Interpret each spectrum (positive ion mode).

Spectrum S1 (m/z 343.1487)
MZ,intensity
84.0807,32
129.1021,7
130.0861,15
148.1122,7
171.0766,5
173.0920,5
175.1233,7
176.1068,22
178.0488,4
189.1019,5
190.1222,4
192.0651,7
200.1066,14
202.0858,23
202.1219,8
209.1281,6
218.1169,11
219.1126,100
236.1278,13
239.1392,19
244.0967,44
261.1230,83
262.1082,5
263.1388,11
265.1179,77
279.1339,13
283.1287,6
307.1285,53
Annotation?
C15H23N2O7+; most likely C15H22N2O7 as [M+H]+. No structure assigned. Likely class: Carboxylic acids and derivatives. (p = 0.92). RT 0.8 min.
Annotated peaks: 84.0807 = C5H10N+; 129.1021 = C6H13N2O+; 130.0861 = C6H12NO2+; 148.1122 = C10H14N+; 171.0766 = C7H11N2O3+; 173.0920 = C7H13N2O3+; 175.1233 = C11H15N2+; 176.1068 = C11H14NO+; 189.1019 = C11H13N2O+; 190.1222 = C12H16NO+; 192.0651 = C10H10NO3+; 200.1066 = C13H14NO+; 202.0858 = C12H12NO2+; 202.1219 = C13H16NO+; 209.1281 = C11H17N2O2+; 218.1169 = C13H16NO2+; 219.1126 = C12H15N2O2+; 236.1278 = C13H18NO3+; 239.1392 = C12H19N2O3+; 244.0967 = C14H14NO3+ loss of CH9NO4; 261.1230 = C14H17N2O3+ loss of CH6O4; 262.1082 = C14H16NO4+ loss of CH7NO3; 263.1388 = C14H19N2O3+ loss of CH4O4; 265.1179 = C13H17N2O4+ loss of C2H6O3; 279.1339 = C14H19N2O4+ loss of CH2O2 + H2O; 283.1287 = C13H19N2O5+ loss of C2H4O2; 307.1285 = C15H19N2O5+ loss of 2 H2O

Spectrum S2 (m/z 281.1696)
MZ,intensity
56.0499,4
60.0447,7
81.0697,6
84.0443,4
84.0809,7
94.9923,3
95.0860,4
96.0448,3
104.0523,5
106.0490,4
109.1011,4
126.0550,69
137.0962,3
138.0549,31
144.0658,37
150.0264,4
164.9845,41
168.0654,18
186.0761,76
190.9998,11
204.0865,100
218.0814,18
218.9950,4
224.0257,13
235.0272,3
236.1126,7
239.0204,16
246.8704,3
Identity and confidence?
C11H25N2O6+; most likely C11H21NO6 as [M+NH4]+. No structure assigned. Likely class: Organooxygen compounds. (p = 0.98). RT 0.8 min.
Structure candidates for C11H21NO6 [M+NH4]+, most likely first: CC(=O)NC1C(OC(C)C)OC(CO)C(O)C1O, p=45%; CCCOC1OC(CO)C(O)C(O)C1NC(C)=O, p=27%; something else, p=28%
Annotated peaks: 56.0499 = C3H6N+; 60.0447 = C2H6NO+; 81.0697 = C6H9+; 84.0443 = C4H6NO+; 84.0809 = C5H10N+; 109.1011 = C8H13+; 126.0550 = C6H8NO2+; 138.0549 = C7H8NO2+; 144.0658 = C6H10NO3+; 168.0654 = C8H10NO3+; 186.0761 = C8H12NO4+ loss of C3H13NO2; 204.0865 = C8H14NO5+ loss of C3H11NO; 236.1126 = C9H18NO6+ loss of C2H7N

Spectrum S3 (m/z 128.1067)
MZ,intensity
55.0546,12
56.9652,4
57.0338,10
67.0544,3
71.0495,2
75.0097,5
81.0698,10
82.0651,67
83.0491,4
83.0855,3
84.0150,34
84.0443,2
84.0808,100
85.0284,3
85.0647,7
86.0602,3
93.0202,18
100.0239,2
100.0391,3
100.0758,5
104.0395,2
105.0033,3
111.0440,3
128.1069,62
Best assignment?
The ion is C7H14NO+. (p = 0.99). RT 1.1 min.
Annotated peaks: 55.0546 = C4H7+ loss of C3H7NO; 57.0338 = C3H5O+ loss of C4H9N; 81.0698 = C6H9+ loss of CH5NO; 82.0651 = C5H8N+ loss of C2H6O; 84.0808 = C5H10N+ loss of C2H4O; 85.0647 = C5H9O+ loss of C2H5N; 100.0758 = C5H10NO+ loss of C2H4; 128.1069 = C7H14NO+ precursor

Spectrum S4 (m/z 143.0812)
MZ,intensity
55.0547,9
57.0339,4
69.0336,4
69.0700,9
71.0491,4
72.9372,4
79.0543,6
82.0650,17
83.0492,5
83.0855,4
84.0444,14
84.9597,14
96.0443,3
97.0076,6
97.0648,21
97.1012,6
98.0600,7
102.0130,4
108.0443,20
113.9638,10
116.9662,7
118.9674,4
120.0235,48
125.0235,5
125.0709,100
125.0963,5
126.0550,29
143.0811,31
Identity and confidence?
The ion is C6H11N2O2+. (p = 1.00). RT 1.3 min.
Annotated peaks: 55.0547 = C4H7+ loss of C2H4N2O2; 69.0700 = C5H9+ loss of CH2N2O2; 71.0491 = C4H7O+ loss of C2H4N2O; 82.0650 = C5H8N+ loss of CH3NO2; 83.0492 = C5H7O+ loss of CH4N2O; 84.0444 = C4H6NO+ loss of C2H5NO; 98.0600 = C5H8NO+ loss of CH3NO; 108.0443 = C6H6NO+ loss of H2O + NH3; 125.0709 = C6H9N2O+ loss of H2O; 126.0550 = C6H8NO2+ loss of NH3; 143.0811 = C6H11N2O2+ precursor

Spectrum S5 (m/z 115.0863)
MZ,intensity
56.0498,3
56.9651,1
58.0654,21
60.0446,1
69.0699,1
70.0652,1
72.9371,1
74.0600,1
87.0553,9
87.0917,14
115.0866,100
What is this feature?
C5H11N2O+; most likely C5H10N2O as [M+H]+. No structure assigned. (p = 0.99). RT 1.5 min.
Structure candidates for C5H10N2O [M+H]+, most likely first: 1,3-Dimethyl-2-imidazolidinone, CN1CCN(C)C1=O, p=39%; 1-methylpiperazin-2-one, CN1CCNCC1=O, p=4%; something else, p=57%
Annotated peaks: 56.0498 = C3H6N+ loss of C2H5NO; 58.0654 = C3H8N+ loss of C2H3NO; 87.0553 = C3H7N2O+ loss of C2H4; 87.0917 = C4H11N2+ loss of CO; 115.0866 = C5H11N2O+ precursor

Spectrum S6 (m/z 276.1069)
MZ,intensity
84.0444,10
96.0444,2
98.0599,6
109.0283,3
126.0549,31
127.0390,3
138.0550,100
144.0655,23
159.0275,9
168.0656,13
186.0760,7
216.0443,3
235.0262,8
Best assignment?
The ion is C11H18NO7+. Likely class: Organooxygen compounds. (p = 1.00). RT 1.5 min.
Annotated peaks: 84.0444 = C4H6NO+; 98.0599 = C5H8NO+; 126.0549 = C6H8NO2+; 138.0550 = C7H8NO2+; 144.0655 = C6H10NO3+; 168.0656 = C8H10NO3+; 186.0760 = C8H12NO4+ loss of C3H6O3

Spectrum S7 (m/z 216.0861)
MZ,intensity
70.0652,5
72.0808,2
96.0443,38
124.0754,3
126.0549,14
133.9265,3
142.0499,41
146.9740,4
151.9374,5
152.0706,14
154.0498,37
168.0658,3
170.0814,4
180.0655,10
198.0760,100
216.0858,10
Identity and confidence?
C9H14NO5+; most likely C9H13NO5 as [M+H]+. No structure assigned. (p = 0.97). RT 1.5 min.
Structure candidates for C9H13NO5 [M+H]+, most likely first: O=C1C2CCC(O2)C(=O)N1CC(O)CO, p=38%; O=C1C2CCC(O2)C(=O)N1C(CO)CO, p=7%; CC1CC(=O)N(C(C(=O)O)C(C)O)C1=O, p=4%; something else, p=51%
Annotated peaks: 70.0652 = C4H8N+; 96.0443 = C5H6NO+; 126.0549 = C6H8NO2+ loss of C3H6O3; 142.0499 = C6H8NO3+ loss of C3H6O2; 152.0706 = C8H10NO2+ loss of CH2O2 + H2O; 154.0498 = C7H8NO3+ loss of C2H6O2; 170.0814 = C8H12NO3+ loss of CH2O2; 180.0655 = C9H10NO3+ loss of 2 H2O; 198.0760 = C9H12NO4+ loss of H2O; 216.0858 = C9H14NO5+ precursor

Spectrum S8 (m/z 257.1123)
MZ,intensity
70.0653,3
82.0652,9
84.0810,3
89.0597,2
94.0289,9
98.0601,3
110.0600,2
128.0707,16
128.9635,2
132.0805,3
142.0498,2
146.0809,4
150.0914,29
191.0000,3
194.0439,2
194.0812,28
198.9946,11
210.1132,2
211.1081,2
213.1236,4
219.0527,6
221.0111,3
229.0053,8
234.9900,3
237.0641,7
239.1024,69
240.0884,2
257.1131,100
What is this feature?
C11H17N2O5+; most likely C11H16N2O5 as [M+H]+. No structure assigned. Likely class: Carboxylic acids and derivatives. (p = 0.86). RT 1.7 min.
Annotated peaks: 82.0652 = C5H8N+; 84.0810 = C5H10N+; 94.0289 = C5H4NO+; 98.0601 = C5H8NO+; 128.0707 = C6H10NO2+; 146.0809 = C6H12NO3+; 150.0914 = C9H12NO+; 194.0812 = C10H12NO3+ loss of CH5NO2; 213.1236 = C10H17N2O3+ loss of CO2; 239.1024 = C11H15N2O4+ loss of H2O; 257.1131 = C11H17N2O5+ precursor

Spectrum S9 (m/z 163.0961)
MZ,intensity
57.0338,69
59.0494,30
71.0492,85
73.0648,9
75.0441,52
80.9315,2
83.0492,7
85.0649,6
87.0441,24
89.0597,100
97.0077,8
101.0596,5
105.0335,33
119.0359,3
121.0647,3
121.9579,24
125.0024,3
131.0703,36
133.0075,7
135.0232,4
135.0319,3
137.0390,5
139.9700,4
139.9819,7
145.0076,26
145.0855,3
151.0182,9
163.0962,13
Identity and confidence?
C7H15O4+; most likely C7H14O4 as [M+H]+. No structure assigned. (p = 0.81). RT 1.8 min.
Annotated peaks: 57.0338 = C3H5O+; 59.0494 = C3H7O+; 71.0492 = C4H7O+ loss of C3H8O3; 73.0648 = C4H9O+ loss of C3H6O3; 75.0441 = C3H7O2+ loss of C4H8O2; 83.0492 = C5H7O+ loss of C2H8O3; 85.0649 = C5H9O+ loss of C2H6O3; 87.0441 = C4H7O2+ loss of C3H8O2; 89.0597 = C4H9O2+ loss of C3H6O2; 101.0596 = C5H9O2+ loss of C2H6O2; 131.0703 = C6H11O3+ loss of CH4O; 163.0962 = C7H15O4+ precursor

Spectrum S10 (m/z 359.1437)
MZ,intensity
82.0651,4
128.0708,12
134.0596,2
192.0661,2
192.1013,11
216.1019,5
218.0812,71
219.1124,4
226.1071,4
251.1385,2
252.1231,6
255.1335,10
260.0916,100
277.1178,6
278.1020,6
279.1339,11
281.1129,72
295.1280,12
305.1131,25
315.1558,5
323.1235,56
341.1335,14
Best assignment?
C15H23N2O8+; most likely C15H22N2O8 as [M+H]+. No structure assigned. (p = 0.95). RT 1.8 min.
Annotated peaks: 82.0651 = C5H8N+; 128.0708 = C6H10NO2+; 192.1013 = C11H14NO2+; 216.1019 = C13H14NO2+; 218.0812 = C12H12NO3+; 219.1124 = C12H15N2O2+; 226.1071 = C11H16NO4+; 252.1231 = C13H18NO4+; 255.1335 = C12H19N2O4+; 260.0916 = C14H14NO4+ loss of CH9NO4; 277.1178 = C14H17N2O4+ loss of CH6O4; 278.1020 = C14H16NO5+ loss of CH7NO3; 279.1339 = C14H19N2O4+ loss of CH4O4; 281.1129 = C13H17N2O5+ loss of C2H6O3; 295.1280 = C14H19N2O5+ loss of CH2O2 + H2O; 305.1131 = C15H17N2O5+ loss of 3 H2O; 315.1558 = C14H23N2O6+ loss of CO2; 323.1235 = C15H19N2O6+ loss of 2 H2O; 341.1335 = C15H21N2O7+ loss of H2O

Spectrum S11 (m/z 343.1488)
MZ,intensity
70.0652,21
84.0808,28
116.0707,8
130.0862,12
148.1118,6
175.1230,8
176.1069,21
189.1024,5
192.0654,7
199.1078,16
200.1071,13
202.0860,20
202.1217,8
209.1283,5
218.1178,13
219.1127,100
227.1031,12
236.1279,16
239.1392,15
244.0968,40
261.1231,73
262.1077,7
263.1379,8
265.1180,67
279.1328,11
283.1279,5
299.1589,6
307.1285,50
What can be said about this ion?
C15H23N2O7+; most likely C15H22N2O7 as [M+H]+. No structure assigned. Likely class: Carboxylic acids and derivatives. (p = 0.91). RT 1.9 min.
Annotated peaks: 70.0652 = C4H8N+; 84.0808 = C5H10N+; 116.0707 = C5H10NO2+; 130.0862 = C6H12NO2+; 148.1118 = C10H14N+; 175.1230 = C11H15N2+; 176.1069 = C11H14NO+; 189.1024 = C11H13N2O+; 192.0654 = C10H10NO3+; 199.1078 = C9H15N2O3+; 200.1071 = C13H14NO+; 202.0860 = C12H12NO2+; 202.1217 = C13H16NO+; 209.1283 = C11H17N2O2+; 218.1178 = C13H16NO2+; 219.1127 = C12H15N2O2+; 227.1031 = C10H15N2O4+; 236.1279 = C13H18NO3+; 239.1392 = C12H19N2O3+; 244.0968 = C14H14NO3+ loss of CH9NO4; 261.1231 = C14H17N2O3+ loss of CH6O4; 262.1077 = C14H16NO4+ loss of CH7NO3; 265.1180 = C13H17N2O4+ loss of C2H6O3; 279.1328 = C14H19N2O4+ loss of CH2O2 + H2O; 283.1279 = C13H19N2O5+ loss of C2H4O2; 299.1589 = C14H23N2O5+ loss of CO2; 307.1285 = C15H19N2O5+ loss of 2 H2O

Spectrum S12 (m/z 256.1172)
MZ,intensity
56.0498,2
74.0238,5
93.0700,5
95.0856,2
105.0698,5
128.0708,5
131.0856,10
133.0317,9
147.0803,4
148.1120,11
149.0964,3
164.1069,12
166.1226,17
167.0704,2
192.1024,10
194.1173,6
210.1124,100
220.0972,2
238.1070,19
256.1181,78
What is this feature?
C12H18NO5+; most likely C12H17NO5 as [M+H]+. No structure assigned. Likely class: Carboxylic acids and derivatives. (p = 0.83). RT 2.0 min.
Annotated peaks: 74.0238 = C2H4NO2+; 93.0700 = C7H9+; 105.0698 = C8H9+; 128.0708 = C6H10NO2+; 131.0856 = C10H11+; 147.0803 = C10H11O+; 148.1120 = C10H14N+; 164.1069 = C10H14NO+ loss of C2H4O4; 166.1226 = C10H16NO+ loss of C2H2O4; 192.1024 = C11H14NO2+ loss of CH2O2 + H2O; 194.1173 = C11H16NO2+ loss of CH2O3; 210.1124 = C11H16NO3+ loss of CH2O2; 238.1070 = C12H16NO4+ loss of H2O; 256.1181 = C12H18NO5+ precursor

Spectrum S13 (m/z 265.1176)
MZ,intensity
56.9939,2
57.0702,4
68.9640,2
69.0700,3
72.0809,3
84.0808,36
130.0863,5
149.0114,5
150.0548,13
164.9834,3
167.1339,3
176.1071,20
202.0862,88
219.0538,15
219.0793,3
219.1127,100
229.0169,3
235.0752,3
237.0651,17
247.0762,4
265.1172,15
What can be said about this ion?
Best ion formula, uncertain: C13H17N2O4+. (p = 0.87). RT 2.0 min.
Annotated peaks: 84.0808 = C5H10N+; 130.0863 = C6H12NO2+; 150.0548 = C8H8NO2+; 176.1071 = C11H14NO+ loss of C2H3NO3; 202.0862 = C12H12NO2+ loss of CH5NO2; 219.1127 = C12H15N2O2+ loss of CH2O2; 265.1172 = C13H17N2O4+ precursor

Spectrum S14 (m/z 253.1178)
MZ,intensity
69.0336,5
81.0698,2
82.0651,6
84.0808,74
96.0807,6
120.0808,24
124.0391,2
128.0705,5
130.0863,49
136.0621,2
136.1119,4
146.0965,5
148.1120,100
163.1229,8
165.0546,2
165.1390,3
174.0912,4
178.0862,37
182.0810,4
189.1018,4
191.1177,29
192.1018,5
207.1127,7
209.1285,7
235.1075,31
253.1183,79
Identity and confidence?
Best ion formula, uncertain: C12H17N2O4+. (p = 0.88). RT 2.1 min.
Annotated peaks: 69.0336 = C4H5O+; 82.0651 = C5H8N+; 84.0808 = C5H10N+; 96.0807 = C6H10N+; 120.0808 = C8H10N+; 128.0705 = C6H10NO2+; 130.0863 = C6H12NO2+; 136.1119 = C9H14N+; 146.0965 = C10H12N+; 148.1120 = C10H14N+; 163.1229 = C10H15N2+ loss of C2H2O4; 174.0912 = C11H12NO+ loss of CH5NO3; 178.0862 = C10H12NO2+ loss of C2H5NO2; 182.0810 = C9H12NO3+ loss of C3H5NO; 191.1177 = C11H15N2O+ loss of CH2O3; 192.1018 = C11H14NO2+ loss of CH3NO2; 207.1127 = C11H15N2O2+ loss of CH2O2; 209.1285 = C11H17N2O2+ loss of CO2; 235.1075 = C12H15N2O3+ loss of H2O; 253.1183 = C12H17N2O4+ precursor

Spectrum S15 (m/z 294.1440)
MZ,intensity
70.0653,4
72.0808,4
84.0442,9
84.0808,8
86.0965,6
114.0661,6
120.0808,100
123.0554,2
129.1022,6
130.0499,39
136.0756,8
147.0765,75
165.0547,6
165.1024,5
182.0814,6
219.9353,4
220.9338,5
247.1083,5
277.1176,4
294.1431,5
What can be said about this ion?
C14H19N3O4, [M+H]+: Phe-Gln or an isomer (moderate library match). O=C(O)C(CCC(N)=O)NC(=O)C(N)Cc1ccccc1. Class: Organic acids and derivatives > Carboxylic acids and derivatives. RT 2.1 min.
Annotated peaks: 84.0442 = C4H6NO+; 84.0808 = C5H10N+; 86.0965 = C5H12N+; 120.0808 = C8H10N+; 129.1022 = C6H13N2O+; 130.0499 = C5H8NO3+; 147.0765 = C5H11N2O3+; 165.1024 = C9H13N2O+; 277.1176 = C14H17N2O4+ loss of NH3; 294.1431 = C14H20N3O4+ precursor

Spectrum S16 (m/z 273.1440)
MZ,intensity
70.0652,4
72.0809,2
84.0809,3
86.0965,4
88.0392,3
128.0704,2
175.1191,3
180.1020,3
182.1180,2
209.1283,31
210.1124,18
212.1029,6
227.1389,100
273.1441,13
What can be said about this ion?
The ion is C12H21N2O5+. Likely class: Carboxylic acids and derivatives. (p = 0.99). RT 2.2 min.
Annotated peaks: 70.0652 = C4H8N+; 209.1283 = C11H17N2O2+ loss of CH2O2 + H2O; 210.1124 = C11H16NO3+ loss of CH5NO2; 227.1389 = C11H19N2O3+ loss of CH2O2; 273.1441 = C12H21N2O5+ precursor

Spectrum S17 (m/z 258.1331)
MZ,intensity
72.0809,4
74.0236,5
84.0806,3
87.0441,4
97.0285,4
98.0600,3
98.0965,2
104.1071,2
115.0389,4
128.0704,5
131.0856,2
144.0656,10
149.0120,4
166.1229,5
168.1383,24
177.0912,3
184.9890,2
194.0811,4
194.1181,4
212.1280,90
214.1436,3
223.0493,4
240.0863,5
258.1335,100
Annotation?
C12H20NO5+; most likely C12H19NO5 as [M+H]+. No structure assigned. (p = 0.82). RT 2.2 min.
Annotated peaks: 72.0809 = C4H10N+; 74.0236 = C2H4NO2+; 87.0441 = C4H7O2+; 97.0285 = C5H5O2+; 128.0704 = C6H10NO2+; 144.0656 = C6H10NO3+; 166.1229 = C10H16NO+ loss of C2H4O4; 168.1383 = C10H18NO+ loss of C2H2O4; 194.0811 = C10H12NO3+ loss of C2H8O2; 212.1280 = C11H18NO3+ loss of CH2O2; 258.1335 = C12H20NO5+ precursor

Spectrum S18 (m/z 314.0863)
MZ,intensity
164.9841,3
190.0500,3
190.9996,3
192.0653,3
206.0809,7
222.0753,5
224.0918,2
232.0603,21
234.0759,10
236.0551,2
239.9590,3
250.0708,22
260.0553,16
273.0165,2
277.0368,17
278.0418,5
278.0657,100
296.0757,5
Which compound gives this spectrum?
C13H16NO8+; most likely C13H15NO8 as [M+H]+. No structure assigned. (p = 0.92). RT 2.2 min.
Annotated peaks: 206.0809 = C11H12NO3+; 222.0753 = C11H12NO4+ loss of C2H4O4; 232.0603 = C12H10NO4+ loss of CH6O4; 234.0759 = C12H12NO4+ loss of CH4O4; 250.0708 = C12H12NO5+ loss of CH2O2 + H2O; 260.0553 = C13H10NO5+ loss of 3 H2O; 278.0657 = C13H12NO6+ loss of 2 H2O; 296.0757 = C13H14NO7+ loss of H2O

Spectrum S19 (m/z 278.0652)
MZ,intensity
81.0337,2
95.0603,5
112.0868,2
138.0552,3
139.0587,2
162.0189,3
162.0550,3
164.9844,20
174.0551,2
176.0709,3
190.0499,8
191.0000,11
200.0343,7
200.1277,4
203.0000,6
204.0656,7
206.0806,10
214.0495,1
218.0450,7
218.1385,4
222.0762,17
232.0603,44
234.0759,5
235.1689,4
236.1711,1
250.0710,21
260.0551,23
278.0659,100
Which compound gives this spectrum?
The ion is C13H12NO6+. (p = 1.00). RT 2.2 min.
Annotated peaks: 138.0552 = C7H8NO2+; 162.0550 = C9H8NO2+; 176.0709 = C10H10NO2+; 190.0499 = C10H8NO3+ loss of C3H4O3; 200.0343 = C11H6NO3+ loss of C2H6O3; 204.0656 = C11H10NO3+ loss of C2H2O3; 206.0806 = C11H12NO3+ loss of C2O3; 218.0450 = C11H8NO4+ loss of C2H4O2; 222.0762 = C11H12NO4+ loss of C2O2; 232.0603 = C12H10NO4+ loss of CH2O2; 234.0759 = C12H12NO4+ loss of CO2; 250.0710 = C12H12NO5+ loss of CO; 260.0551 = C13H10NO5+ loss of H2O; 278.0659 = C13H12NO6+ precursor

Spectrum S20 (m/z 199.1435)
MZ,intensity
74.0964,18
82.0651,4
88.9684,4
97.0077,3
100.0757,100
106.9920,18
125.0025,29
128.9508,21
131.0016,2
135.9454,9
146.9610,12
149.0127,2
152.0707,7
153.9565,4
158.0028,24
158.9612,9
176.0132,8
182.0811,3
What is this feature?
The ion is C10H19N2O2+. (p = 0.98). RT 2.3 min.
Annotated peaks: 74.0964 = C4H12N+; 82.0651 = C5H8N+; 100.0757 = C5H10NO+ loss of C5H9NO

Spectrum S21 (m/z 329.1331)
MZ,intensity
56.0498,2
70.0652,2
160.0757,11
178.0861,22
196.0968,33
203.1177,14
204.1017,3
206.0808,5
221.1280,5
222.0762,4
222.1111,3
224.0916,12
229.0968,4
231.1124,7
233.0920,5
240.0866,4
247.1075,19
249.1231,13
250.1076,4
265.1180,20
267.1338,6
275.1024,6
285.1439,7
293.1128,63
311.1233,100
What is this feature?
C14H21N2O7+; most likely C14H20N2O7 as [M+H]+. No structure assigned. (p = 0.96). RT 2.3 min.
Annotated peaks: 160.0757 = C10H10NO+; 178.0861 = C10H12NO2+; 196.0968 = C10H14NO3+; 203.1177 = C12H15N2O+; 206.0808 = C11H12NO3+; 221.1280 = C12H17N2O2+; 222.0762 = C11H12NO4+; 224.0916 = C11H14NO4+; 231.1124 = C13H15N2O2+ loss of CH6O5; 233.0920 = C12H13N2O3+ loss of C2H8O4; 247.1075 = C13H15N2O3+ loss of CH6O4; 249.1231 = C13H17N2O3+ loss of CH4O4; 250.1076 = C13H16NO4+ loss of CH5NO3; 265.1180 = C13H17N2O4+ loss of CH2O2 + H2O; 267.1338 = C13H19N2O4+ loss of CH2O3; 275.1024 = C14H15N2O4+ loss of 3 H2O; 285.1439 = C13H21N2O5+ loss of CO2; 293.1128 = C14H17N2O5+ loss of 2 H2O; 311.1233 = C14H19N2O6+ loss of H2O

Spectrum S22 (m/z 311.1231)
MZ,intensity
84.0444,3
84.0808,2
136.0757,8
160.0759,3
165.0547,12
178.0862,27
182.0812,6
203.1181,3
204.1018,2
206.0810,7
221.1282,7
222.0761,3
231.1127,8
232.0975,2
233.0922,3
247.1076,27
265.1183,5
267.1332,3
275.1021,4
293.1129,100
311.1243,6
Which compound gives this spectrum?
The ion is C14H19N2O6+. (p = 1.00) Possibly an in-source product of S21. RT 2.3 min.
Annotated peaks: 136.0757 = C8H10NO+; 165.0547 = C9H9O3+; 178.0862 = C10H12NO2+; 182.0812 = C9H12NO3+; 206.0810 = C11H12NO3+; 221.1282 = C12H17N2O2+ loss of C2H2O4; 231.1127 = C13H15N2O2+ loss of CH4O4; 247.1076 = C13H15N2O3+ loss of CH2O2 + H2O; 265.1183 = C13H17N2O4+ loss of CH2O2; 275.1021 = C14H15N2O4+ loss of 2 H2O; 293.1129 = C14H17N2O5+ loss of H2O; 311.1243 = C14H19N2O6+ precursor

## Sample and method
Source: Hyaena hyaena
Instrument: Q Exactive
Study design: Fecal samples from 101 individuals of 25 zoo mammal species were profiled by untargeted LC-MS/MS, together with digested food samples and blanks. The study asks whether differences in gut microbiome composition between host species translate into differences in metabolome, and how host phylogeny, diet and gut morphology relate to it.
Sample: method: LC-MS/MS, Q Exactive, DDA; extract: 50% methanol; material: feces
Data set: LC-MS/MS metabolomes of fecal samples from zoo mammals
